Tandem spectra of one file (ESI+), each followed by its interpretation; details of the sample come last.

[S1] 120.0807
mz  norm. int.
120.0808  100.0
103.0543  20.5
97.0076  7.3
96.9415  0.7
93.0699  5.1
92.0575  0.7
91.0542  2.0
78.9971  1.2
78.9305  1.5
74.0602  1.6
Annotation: The ion is C8H10N+. May be an in-source fragment. (p = 1.00). Eluted at 7.6 min.
Fragment ions: 91.0542: C7H7+ (CH3N lost); 93.0699: C7H9+ (HCN lost); 103.0543: C8H7+ (NH3 lost); 120.0808: C8H10N+ precursor

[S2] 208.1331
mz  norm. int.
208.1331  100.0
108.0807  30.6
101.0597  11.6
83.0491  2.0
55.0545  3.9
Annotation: The ion is C12H18NO2+. (p = 1.00). Eluted at 7.6 min.
Fragment ions: 55.0545: C4H7+; 83.0491: C5H7O+; 101.0597: C5H9O2+; 108.0807: C7H10N+; 208.1331: C12H18NO2+ precursor

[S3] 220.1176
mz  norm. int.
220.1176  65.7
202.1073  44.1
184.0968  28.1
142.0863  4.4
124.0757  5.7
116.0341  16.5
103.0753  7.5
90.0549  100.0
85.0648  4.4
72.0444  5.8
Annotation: Level 2: pantothenic acid | C9H17NO5 | [M+H]+ | CC(C)(CO)C(O)C(=O)NCCC(=O)O. Class: Organic oxygen compounds / Organooxygen compounds. Eluted at 7.6 min.
Fragment ions: 72.0444: C3H6NO+; 85.0648: C5H9O+; 90.0549: C3H8NO2+; 103.0753: C5H11O2+; 116.0341: C4H6NO3+; 124.0757: C7H10NO+ (C2H8O4 lost); 142.0863: C7H12NO2+ (C2H6O3 lost); 184.0968: C9H14NO3+ (2 H2O lost); 202.1073: C9H16NO4+ (H2O lost); 220.1176: C9H18NO5+ precursor

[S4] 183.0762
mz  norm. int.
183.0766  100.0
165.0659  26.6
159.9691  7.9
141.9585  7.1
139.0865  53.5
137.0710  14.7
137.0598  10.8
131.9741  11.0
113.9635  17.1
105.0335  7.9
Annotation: The ion is C8H11N2O3+. (p = 0.99). Eluted at 7.6 min.
Fragment ions: 105.0335: C7H5O+ (CH6N2O2 lost); 137.0710: C7H9N2O+ (CH2O2 lost); 139.0865: C7H11N2O+ (CO2 lost); 165.0659: C8H9N2O2+ (H2O lost); 183.0766: C8H11N2O3+ precursor

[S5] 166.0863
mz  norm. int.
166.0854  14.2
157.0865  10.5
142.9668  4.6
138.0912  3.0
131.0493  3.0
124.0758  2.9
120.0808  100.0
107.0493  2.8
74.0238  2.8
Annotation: The ion is C9H12NO2+. Class: Carboxylic acids and derivatives. (p = 1.00). Eluted at 7.6 min.
Fragment ions: 120.0808: C8H10N+ (CH2O2 lost); 166.0854: C9H12NO2+ precursor

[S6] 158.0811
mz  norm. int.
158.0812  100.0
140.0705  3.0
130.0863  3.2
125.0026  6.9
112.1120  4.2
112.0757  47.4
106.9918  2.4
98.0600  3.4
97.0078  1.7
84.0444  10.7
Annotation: The ion is C7H12NO3+. Class: Carboxylic acids and derivatives. (p = 1.00). Eluted at 7.6 min.
Chance of each structure: 0.10 2-(ethylamino)pentanedioic acid, CCNC(CCC(=O)O)C(=O)O as [M+H-H2O]+; 0.06 1-ethyl-5-oxopyrrolidine-2-carboxylic acid, CCN1C(=O)CCC1C(=O)O as [M+H]+; 0.84 other
Fragment ions: 84.0444: C4H6NO+ (C3H6O2 lost); 98.0600: C5H8NO+ (C2H4O2 lost); 112.0757: C6H10NO+ (CH2O2 lost); 130.0863: C6H12NO2+ (CO lost); 140.0705: C7H10NO2+ (H2O lost); 158.0812: C7H12NO3+ precursor

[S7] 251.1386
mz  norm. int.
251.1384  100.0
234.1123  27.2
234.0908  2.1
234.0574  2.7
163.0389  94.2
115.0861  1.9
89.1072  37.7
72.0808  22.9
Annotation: Caffeoyl putrescin, NCCCCNC(=O)C=Cc1ccc(O)c(O)c1; C13H18N2O3, [M+H]+. No standard was run. Class: Cinnamic acids and derivatives. (p = 0.99). Eluted at 7.6 min.
Chance of each structure for C13H18N2O3 [M+H]+: 0.99 Caffeoyl putrescin, NCCCCNC(=O)C=Cc1ccc(O)c(O)c1; 0.01 other
Fragment ions: 72.0808: C4H10N+; 89.1072: C4H13N2+; 163.0389: C9H7O3+ caffeoyl acylium; 234.1123: C13H16NO3+ (NH3 lost); 251.1384: C13H19N2O3+ precursor

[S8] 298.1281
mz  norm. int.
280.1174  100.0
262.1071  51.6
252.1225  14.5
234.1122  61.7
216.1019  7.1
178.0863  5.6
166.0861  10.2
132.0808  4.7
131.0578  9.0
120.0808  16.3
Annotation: Level 3: related to the [M+H]+ ion of a known compound, O=CC(NC(Cc1ccccc1)C(=O)O)C(O)C(O)C(O)CO, with -CH2O (-30.0106 Da). Ion C14H20NO6+, neutral C14H19NO6. Treat the relationship as a lead only. Eluted at 7.6 min.
Fragment ions: 120.0808: C8H10N+; 132.0808: C9H10N+; 166.0861: C9H12NO2+; 178.0863: C10H12NO2+; 216.1019: C13H14NO2+ (CH6O4 lost); 234.1122: C13H16NO3+ (CH2O2 + H2O lost); 252.1225: C13H18NO4+ (CH2O2 lost); 262.1071: C14H16NO4+ (2 H2O lost); 280.1174: C14H18NO5+ (H2O lost)

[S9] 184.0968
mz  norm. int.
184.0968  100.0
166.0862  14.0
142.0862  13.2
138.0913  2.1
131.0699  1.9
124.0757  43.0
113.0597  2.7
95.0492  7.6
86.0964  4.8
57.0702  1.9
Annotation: The ion is C9H14NO3+. (p = 0.99) Co-elutes with S3, which gives this ion as a fragment: possibly formed in the source. Eluted at 7.7 min.
Fragment ions: 57.0702: C4H9+; 86.0964: C5H12N+ (C4H2O3 lost); 95.0492: C6H7O+ (C3H7NO2 lost); 113.0597: C6H9O2+ (C3H5NO lost); 124.0757: C7H10NO+ (C2H4O2 lost); 131.0699: C6H11O3+ (C3H3N lost); 138.0913: C8H12NO+ (CH2O2 lost); 142.0862: C7H12NO2+ (C2H2O lost); 166.0862: C9H12NO2+ (H2O lost); 184.0968: C9H14NO3+ precursor

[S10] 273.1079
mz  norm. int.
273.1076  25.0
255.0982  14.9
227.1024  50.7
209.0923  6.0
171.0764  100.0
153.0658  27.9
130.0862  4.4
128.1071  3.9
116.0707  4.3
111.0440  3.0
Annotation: Likely formula C11H16N2O6 ([M+H]+, ion C11H17N2O6+). (p = 0.96). Eluted at 7.7 min.
Fragment ions: 116.0707: C5H10NO2+; 130.0862: C6H12NO2+; 153.0658: C7H9N2O2+; 171.0764: C7H11N2O3+; 209.0923: C10H13N2O3+ (CH2O2 + H2O lost); 227.1024: C10H15N2O4+ (CH2O2 lost); 255.0982: C11H15N2O5+ (H2O lost); 273.1076: C11H17N2O6+ precursor

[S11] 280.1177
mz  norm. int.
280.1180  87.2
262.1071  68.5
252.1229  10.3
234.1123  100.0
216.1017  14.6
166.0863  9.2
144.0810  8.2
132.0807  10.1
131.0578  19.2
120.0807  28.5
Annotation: The ion is C14H18NO5+. Class: Carboxylic acids and derivatives. (p = 0.99). Eluted at 7.7 min.
Fragment ions: 120.0807: C8H10N+; 132.0807: C9H10N+; 144.0810: C10H10N+; 166.0863: C9H12NO2+; 216.1017: C13H14NO2+ (CH2O2 + H2O lost); 234.1123: C13H16NO3+ (CH2O2 lost); 252.1229: C13H18NO4+ (CO lost); 262.1071: C14H16NO4+ (H2O lost); 280.1180: C14H18NO5+ precursor

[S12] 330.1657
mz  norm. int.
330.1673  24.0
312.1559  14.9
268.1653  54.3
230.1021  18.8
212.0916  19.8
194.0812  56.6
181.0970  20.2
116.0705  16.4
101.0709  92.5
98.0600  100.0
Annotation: Likely formula C14H23N3O6 ([M+H]+, ion C14H24N3O6+). (p = 0.94). Eluted at 7.7 min.
Fragment ions: 98.0600: C5H8NO+; 101.0709: C4H9N2O+; 116.0705: C5H10NO2+; 181.0970: C9H13N2O2+; 194.0812: C10H12NO3+; 212.0916: C10H14NO4+; 230.1021: C10H16NO5+; 268.1653: C13H22N3O3+ (CH2O3 lost); 312.1559: C14H22N3O5+ (H2O lost); 330.1673: C14H24N3O6+ precursor

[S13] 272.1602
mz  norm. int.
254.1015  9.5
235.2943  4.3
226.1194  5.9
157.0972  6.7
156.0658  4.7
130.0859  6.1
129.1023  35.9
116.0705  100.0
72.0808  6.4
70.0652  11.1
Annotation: Likely formula C12H21N3O4 ([M+H]+, ion C12H22N3O4+). (p = 0.96). Eluted at 7.7 min.
Chance of each structure for C12H21N3O4 [M+H]+: 0.08 Val-Gly-Pro, CC(C)C(N)C(=O)NCC(=O)N1CCCC1C(=O)O; 0.08 Gly-Val-Pro, CC(C)C(NC(=O)CN)C(=O)N1CCCC1C(=O)O; 0.84 other
Fragment ions: 70.0652: C4H8N+; 72.0808: C4H10N+; 116.0705: C5H10NO2+; 129.1023: C6H13N2O+; 130.0859: C6H12NO2+; 156.0658: C7H10NO3+; 157.0972: C7H13N2O2+; 226.1194: C10H16N3O3+ (C2H6O lost)

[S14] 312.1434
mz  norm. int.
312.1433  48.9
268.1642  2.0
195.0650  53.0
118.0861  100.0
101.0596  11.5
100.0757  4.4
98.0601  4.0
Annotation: Tentative composition C15H22NO6+. (p = 0.66). Eluted at 7.7 min.
Fragment ions: 100.0757: C5H10NO+; 101.0596: C5H9O2+; 118.0861: C5H12NO2+; 195.0650: C10H11O4+; 312.1433: C15H22NO6+ precursor

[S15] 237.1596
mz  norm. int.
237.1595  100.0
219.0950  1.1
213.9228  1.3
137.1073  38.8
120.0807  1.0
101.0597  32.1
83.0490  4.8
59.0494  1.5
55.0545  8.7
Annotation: The ion is C13H21N2O2+. (p = 0.98). Eluted at 7.7 min.
Fragment ions: 55.0545: C4H7+; 83.0490: C5H7O+; 101.0597: C5H9O2+; 137.1073: C8H13N2+; 237.1595: C13H21N2O2+ precursor

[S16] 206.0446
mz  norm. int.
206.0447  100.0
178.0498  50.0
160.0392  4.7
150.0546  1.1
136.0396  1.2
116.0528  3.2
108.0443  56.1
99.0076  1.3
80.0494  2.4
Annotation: The ion is C10H8NO4+. (p = 0.99). Eluted at 7.7 min.
Fragment ions: 108.0443: C6H6NO+ (C4H2O3 lost); 160.0392: C9H6NO2+ (CH2O2 lost); 178.0498: C9H8NO3+ (CO lost); 206.0447: C10H8NO4+ precursor

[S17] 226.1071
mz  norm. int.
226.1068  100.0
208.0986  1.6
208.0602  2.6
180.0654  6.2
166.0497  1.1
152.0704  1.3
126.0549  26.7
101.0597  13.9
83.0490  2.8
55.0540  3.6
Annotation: Tentative composition C11H16NO4+. (p = 0.63). Eluted at 7.7 min.
Chance of each structure for C11H15NO4 [M+H]+: 0.35 5-(3-hydroxy-2-methyl-4-oxo-1-pyridinyl)pentanoic acid, Cc1c(O)c(=O)ccn1CCCCC(=O)O; 0.65 other
Fragment ions: 55.0540: C4H7+; 83.0490: C5H7O+; 101.0597: C5H9O2+; 126.0549: C6H8NO2+; 152.0704: C8H10NO2+ (C3H6O2 lost); 166.0497: C8H8NO3+ (C3H8O lost); 180.0654: C9H10NO3+ (C2H6O lost); 226.1068: C11H16NO4+ precursor

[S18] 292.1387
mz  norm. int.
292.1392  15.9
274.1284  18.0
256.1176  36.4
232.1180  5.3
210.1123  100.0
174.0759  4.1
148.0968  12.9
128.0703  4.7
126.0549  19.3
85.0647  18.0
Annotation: Likely formula C12H21NO7 ([M+H]+, ion C12H22NO7+). (p = 0.92). Eluted at 7.7 min.
Fragment ions: 85.0647: C5H9O+; 126.0549: C6H8NO2+; 128.0703: C6H10NO2+; 148.0968: C6H14NO3+; 174.0759: C7H12NO4+; 210.1123: C11H16NO3+ (CH6O4 lost); 232.1180: C10H18NO5+ (C2H4O2 lost); 256.1176: C12H18NO5+ (2 H2O lost); 274.1284: C12H20NO6+ (H2O lost); 292.1392: C12H22NO7+ precursor

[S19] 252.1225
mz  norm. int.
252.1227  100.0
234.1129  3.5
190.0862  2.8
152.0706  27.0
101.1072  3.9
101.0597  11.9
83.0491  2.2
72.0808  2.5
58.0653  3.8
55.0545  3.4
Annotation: Likely formula C13H17NO4 ([M+H]+, ion C13H18NO4+). (p = 0.82). Eluted at 7.8 min.
Fragment ions: 55.0545: C4H7+; 58.0653: C3H8N+; 72.0808: C4H10N+; 83.0491: C5H7O+; 101.0597: C5H9O2+; 152.0706: C8H10NO2+; 190.0862: C11H12NO2+ (C2H6O2 lost); 234.1129: C13H16NO3+ (H2O lost); 252.1227: C13H18NO4+ precursor

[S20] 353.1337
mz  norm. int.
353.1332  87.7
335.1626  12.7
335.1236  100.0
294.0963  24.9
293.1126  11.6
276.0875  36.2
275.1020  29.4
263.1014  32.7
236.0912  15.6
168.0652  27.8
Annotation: The ion is C16H21N2O7+. Class: Carboxylic acids and derivatives. (p = 0.96). Eluted at 7.8 min.
Fragment ions: 168.0652: C8H10NO3+; 236.0912: C12H14NO4+; 275.1020: C14H15N2O4+ (C2H6O3 lost); 276.0875: C14H14NO5+ (C2H7NO2 lost); 293.1126: C14H17N2O5+ (C2H4O2 lost); 294.0963: C14H16NO6+ (C2H5NO lost); 335.1236: C16H19N2O6+ (H2O lost); 353.1332: C16H21N2O7+ precursor

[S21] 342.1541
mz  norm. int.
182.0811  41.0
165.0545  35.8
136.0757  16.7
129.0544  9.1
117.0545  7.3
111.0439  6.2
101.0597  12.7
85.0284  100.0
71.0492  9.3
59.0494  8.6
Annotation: Likely formula C16H23NO7 ([M+H]+, ion C16H24NO7+). (p = 0.95). Eluted at 7.8 min.
Fragment ions: 59.0494: C3H7O+; 71.0492: C4H7O+; 85.0284: C4H5O2+; 101.0597: C5H9O2+; 111.0439: C6H7O2+; 117.0545: C5H9O3+; 129.0544: C6H9O3+; 136.0757: C8H10NO+; 165.0545: C9H9O3+; 182.0811: C9H12NO3+

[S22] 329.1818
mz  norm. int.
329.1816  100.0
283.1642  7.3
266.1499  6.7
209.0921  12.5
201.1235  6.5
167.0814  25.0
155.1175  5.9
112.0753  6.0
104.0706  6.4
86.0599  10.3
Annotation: Tentative composition C14H25N4O5+. (p = 0.70). Eluted at 7.8 min.
Fragment ions: 86.0599: C4H8NO+; 104.0706: C4H10NO2+; 112.0753: C6H10NO+; 155.1175: C8H15N2O+; 167.0814: C8H11N2O2+; 201.1235: C9H17N2O3+; 209.0921: C10H13N2O3+; 266.1499: C13H20N3O3+ (CH5NO2 lost); 329.1816: C14H25N4O5+ precursor

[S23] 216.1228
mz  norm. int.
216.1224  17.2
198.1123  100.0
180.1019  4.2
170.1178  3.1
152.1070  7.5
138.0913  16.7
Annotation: Likely formula C10H17NO4 ([M+H]+, ion C10H18NO4+). (p = 0.88). Eluted at 7.8 min.
Chance of each structure for C10H17NO4 [M+H]+: 0.19 2-(cyclopentylamino)pentanedioic acid, O=C(O)CCC(NC1CCCC1)C(=O)O; 0.81 other
Fragment ions: 138.0913: C8H12NO+ (C2H6O3 lost); 152.1070: C9H14NO+ (CH2O2 + H2O lost); 180.1019: C10H14NO2+ (2 H2O lost); 198.1123: C10H16NO3+ (H2O lost); 216.1224: C10H18NO4+ precursor

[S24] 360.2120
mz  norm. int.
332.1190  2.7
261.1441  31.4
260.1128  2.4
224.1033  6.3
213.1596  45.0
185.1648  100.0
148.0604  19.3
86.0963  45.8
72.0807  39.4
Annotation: Likely formula C16H29N3O6 ([M+H]+, ion C16H30N3O6+). (p = 0.96). Eluted at 7.8 min.
Fragment ions: 72.0807: C4H10N+; 86.0963: C5H12N+; 148.0604: C5H10NO4+; 185.1648: C10H21N2O+; 213.1596: C11H21N2O2+; 261.1441: C11H21N2O5+ (C5H9NO lost)

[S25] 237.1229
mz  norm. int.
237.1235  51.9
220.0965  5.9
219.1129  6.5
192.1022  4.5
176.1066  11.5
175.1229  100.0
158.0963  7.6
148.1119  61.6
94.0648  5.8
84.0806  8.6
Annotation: Likely formula C12H16N2O3 ([M+H]+, ion C12H17N2O3+). (p = 0.72). Eluted at 7.8 min.
Fragment ions: 84.0806: C5H10N+; 94.0648: C6H8N+; 148.1119: C10H14N+ (C2H3NO3 lost); 158.0963: C11H12N+ (CH5NO3 lost); 175.1229: C11H15N2+ (CH2O3 lost); 176.1066: C11H14NO+ (CH3NO2 lost); 192.1022: C11H14NO2+ (CH3NO lost); 219.1129: C12H15N2O2+ (H2O lost); 220.0965: C12H14NO3+ (NH3 lost); 237.1235: C12H17N2O3+ precursor

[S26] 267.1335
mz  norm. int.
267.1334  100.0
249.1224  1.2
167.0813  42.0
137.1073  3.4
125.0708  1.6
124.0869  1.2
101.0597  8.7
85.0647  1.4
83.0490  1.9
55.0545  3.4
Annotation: Tentative composition C13H19N2O4+. (p = 0.72). Eluted at 7.8 min.
Fragment ions: 55.0545: C4H7+; 83.0490: C5H7O+; 101.0597: C5H9O2+; 137.1073: C8H13N2+; 167.0813: C8H11N2O2+; 267.1334: C13H19N2O4+ precursor

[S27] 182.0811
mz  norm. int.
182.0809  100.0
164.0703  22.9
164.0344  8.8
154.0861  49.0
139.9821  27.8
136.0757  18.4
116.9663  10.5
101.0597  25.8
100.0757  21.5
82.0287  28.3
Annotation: The ion is C9H12NO3+. (p = 1.00). Eluted at 7.9 min.
Fragment ions: 82.0287: C4H4NO+; 100.0757: C5H10NO+ (C4H2O2 lost); 101.0597: C5H9O2+ (C4H3NO lost); 136.0757: C8H10NO+ (CH2O2 lost); 154.0861: C8H12NO2+ (CO lost); 164.0703: C9H10NO2+ (H2O lost); 182.0809: C9H12NO3+ precursor

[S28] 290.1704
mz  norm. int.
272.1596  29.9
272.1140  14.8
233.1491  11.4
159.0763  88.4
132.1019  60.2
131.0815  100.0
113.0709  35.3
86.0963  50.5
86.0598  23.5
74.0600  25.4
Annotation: Likely formula C12H23N3O5 ([M+H]+, ion C12H24N3O5+). Class: Carboxylic acids and derivatives. (p = 0.99). Eluted at 7.9 min.
Chance of each structure for C12H23N3O5 [M+H]+: 0.12 Gly-Thr-Leu, CC(C)CC(NC(=O)C(NC(=O)CN)C(C)O)C(=O)O; 0.03 Ser-Ala-Leu, CC(C)CC(NC(=O)C(C)NC(=O)C(N)CO)C(=O)O; 0.85 other
Fragment ions: 74.0600: C3H8NO+; 86.0598: C4H8NO+; 86.0963: C5H12N+; 113.0709: C5H9N2O+; 131.0815: C5H11N2O2+; 132.1019: C6H14NO2+; 159.0763: C6H11N2O3+; 233.1491: C10H21N2O4+ (C2H3NO lost); 272.1596: C12H22N3O4+ (H2O lost)

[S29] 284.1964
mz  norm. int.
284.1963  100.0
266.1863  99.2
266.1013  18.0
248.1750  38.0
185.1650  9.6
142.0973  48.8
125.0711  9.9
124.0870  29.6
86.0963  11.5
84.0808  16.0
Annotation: Likely formula C14H25N3O3 ([M+H]+, ion C14H26N3O3+). (p = 0.95). Eluted at 7.9 min.
Chance of each structure for C14H25N3O3 [M+H]+: 0.07 CCCCCC(O)CC(=O)NC(CO)Cc1cnc[nH]1 (in silico); 0.03 CCC(O)CCCCC(=O)NC(CO)Cc1cnc[nH]1 (in silico); 0.03 O=C(CCCCCCCO)NC(CO)Cc1cnc[nH]1 (in silico); 0.87 other
Fragment ions: 84.0808: C5H10N+; 86.0963: C5H12N+; 124.0870: C6H10N3+; 125.0711: C6H9N2O+; 142.0973: C6H12N3O+; 185.1650: C10H21N2O+ (C4H5NO2 lost); 248.1750: C14H22N3O+ (2 H2O lost); 266.1863: C14H24N3O2+ (H2O lost); 284.1963: C14H26N3O3+ precursor

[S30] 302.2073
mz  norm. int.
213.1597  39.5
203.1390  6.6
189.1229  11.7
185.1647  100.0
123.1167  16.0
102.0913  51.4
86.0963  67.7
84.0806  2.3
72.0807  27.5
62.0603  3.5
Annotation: Likely formula C14H27N3O4 ([M+H]+, ion C14H28N3O4+). Class: Polypeptides. (p = 0.99). Eluted at 7.9 min.
Fragment ions: 72.0807: C4H10N+; 86.0963: C5H12N+; 102.0913: C5H12NO+; 123.1167: C9H15+; 185.1647: C10H21N2O+; 189.1229: C8H17N2O3+; 203.1390: C9H19N2O3+ (C5H9NO lost); 213.1597: C11H21N2O2+ (C3H7NO2 lost)

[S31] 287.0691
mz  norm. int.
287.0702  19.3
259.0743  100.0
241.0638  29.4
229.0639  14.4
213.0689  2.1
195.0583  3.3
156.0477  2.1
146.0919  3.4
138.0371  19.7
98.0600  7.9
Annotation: Likely formula C11H14N2O5S ([M+H]+, ion C11H15N2O5S+). (p = 0.75). Eluted at 7.9 min.
Fragment ions: 98.0600: C5H8NO+; 138.0371: C7H8NS+; 229.0639: C9H13N2O3S+ (C2H2O2 lost); 241.0638: C10H13N2O3S+ (CH2O2 lost); 259.0743: C10H15N2O4S+ (CO lost); 287.0702: C11H15N2O5S+ precursor

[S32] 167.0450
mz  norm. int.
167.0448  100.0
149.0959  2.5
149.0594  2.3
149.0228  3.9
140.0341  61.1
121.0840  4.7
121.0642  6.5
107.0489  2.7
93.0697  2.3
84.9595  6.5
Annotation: Likely formula C7H6N2O3 ([M+H]+, ion C7H7N2O3+). Class: Pyridines and derivatives. (p = 0.93). Eluted at 7.9 min.
Chance of each structure for C7H6N2O3 [M+H]+: 0.12 6-carbamoylpyridine-2-carboxylic acid, NC(=O)c1cccc(C(=O)O)n1; 0.08 2-carbamoylpyridine-4-carboxylic acid, NC(=O)c1cc(C(=O)O)ccn1; 0.80 other
Fragment ions: 140.0341: C6H6NO3+ (HCN lost); 167.0448: C7H7N2O3+ precursor

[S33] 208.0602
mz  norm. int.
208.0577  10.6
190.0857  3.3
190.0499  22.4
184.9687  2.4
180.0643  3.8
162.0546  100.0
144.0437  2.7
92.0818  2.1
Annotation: Likely formula C10H9NO4 ([M+H]+, ion C10H10NO4+). (p = 0.99). Eluted at 7.9 min.
Chance of each structure for C10H9NO4 [M+H]+: 0.08 2-(6-hydroxy-2-oxo-1,3-dihydroindol-3-yl)acetic acid, O=C(O)CC1C(=O)Nc2cc(O)ccc21; 0.03 2-(5-hydroxy-2-oxo-1,3-dihydroindol-3-yl)acetic acid, O=C(O)CC1C(=O)Nc2ccc(O)cc21 (in silico); 0.89 other
Fragment ions: 162.0546: C9H8NO2+ (CH2O2 lost); 190.0499: C10H8NO3+ (H2O lost)

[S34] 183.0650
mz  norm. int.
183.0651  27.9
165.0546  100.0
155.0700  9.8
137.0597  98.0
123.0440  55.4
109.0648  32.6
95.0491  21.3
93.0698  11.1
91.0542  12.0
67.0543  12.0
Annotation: The ion is C9H11O4+. (p = 1.00). Eluted at 7.9 min.
Fragment ions: 67.0543: C5H7+; 91.0542: C7H7+ (C2H4O4 lost); 93.0698: C7H9+ (C2H2O4 lost); 95.0491: C6H7O+ (C3H4O3 lost); 109.0648: C7H9O+ (C2H2O3 lost); 123.0440: C7H7O2+ (C2H4O2 lost); 137.0597: C8H9O2+ (CH2O2 lost); 155.0700: C8H11O3+ (CO lost); 165.0546: C9H9O3+ (H2O lost); 183.0651: C9H11O4+ precursor

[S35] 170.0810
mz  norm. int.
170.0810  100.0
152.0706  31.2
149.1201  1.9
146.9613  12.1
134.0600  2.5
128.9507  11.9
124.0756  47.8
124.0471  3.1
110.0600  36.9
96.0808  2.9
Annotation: The ion is C8H12NO3+. (p = 0.97). Eluted at 7.9 min.
Fragment ions: 96.0808: C6H10N+ (C2H2O3 lost); 110.0600: C6H8NO+ (C2H4O2 lost); 124.0756: C7H10NO+ (CH2O2 lost); 134.0600: C8H8NO+ (2 H2O lost); 152.0706: C8H10NO2+ (H2O lost); 170.0810: C8H12NO3+ precursor

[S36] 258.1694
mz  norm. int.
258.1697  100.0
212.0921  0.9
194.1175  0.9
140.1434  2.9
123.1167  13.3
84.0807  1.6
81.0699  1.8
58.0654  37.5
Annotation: Likely formula C13H23NO4 ([M+H]+, ion C13H24NO4+). (p = 0.99). Eluted at 7.9 min.
Chance of each structure for C13H23NO4 [M+H]+: 0.39 4-oxo-4-(2,2,6,6-tetramethylpiperidin-4-yl)oxybutanoic acid, CC1(C)CC(OC(=O)CCC(=O)O)CC(C)(C)N1; 0.07 COC(=O)CC(=O)OC1CC(C)(C)NC(C)(C)C1; 0.54 other
Fragment ions: 58.0654: C3H8N+; 81.0699: C6H9+; 84.0807: C5H10N+; 123.1167: C9H15+; 140.1434: C9H18N+; 258.1697: C13H24NO4+ precursor

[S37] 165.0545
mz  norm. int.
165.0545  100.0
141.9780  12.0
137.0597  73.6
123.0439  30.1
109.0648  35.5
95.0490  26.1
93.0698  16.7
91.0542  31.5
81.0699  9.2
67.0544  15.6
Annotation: The ion is C9H9O3+. (p = 0.99) Co-elutes with S34, which gives this ion as a fragment: possibly formed in the source. Eluted at 7.9 min.
Fragment ions: 67.0544: C5H7+ (C4H2O3 lost); 81.0699: C6H9+ (C3O3 lost); 91.0542: C7H7+ (C2H2O3 lost); 93.0698: C7H9+ (C2O3 lost); 95.0490: C6H7O+ (C3H2O2 lost); 109.0648: C7H9O+ (C2O2 lost); 123.0439: C7H7O2+ (C2H2O lost); 137.0597: C8H9O2+ (CO lost); 165.0545: C9H9O3+ precursor

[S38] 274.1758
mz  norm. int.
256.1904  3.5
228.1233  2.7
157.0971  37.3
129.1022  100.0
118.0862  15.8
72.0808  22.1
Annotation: Likely formula C12H23N3O4 ([M+H]+, ion C12H24N3O4+). (p = 0.99). Eluted at 7.9 min.
Chance of each structure for C12H23N3O4 [M+H]+: 0.45 Gly-Val-Val, CC(C)C(NC(=O)C(NC(=O)CN)C(C)C)C(=O)O; 0.05 Val-Gly-Val, CC(C)C(N)C(=O)NCC(=O)NC(C(=O)O)C(C)C; 0.50 other
Fragment ions: 72.0808: C4H10N+; 118.0862: C5H12NO2+; 129.1022: C6H13N2O+; 157.0971: C7H13N2O2+

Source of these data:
Species: Homo sapiens
Run details: method: LC-MS/MS positive, data-dependent MS2 setting IE0; material: stool; treatment: vegan diet; extract: wet
Data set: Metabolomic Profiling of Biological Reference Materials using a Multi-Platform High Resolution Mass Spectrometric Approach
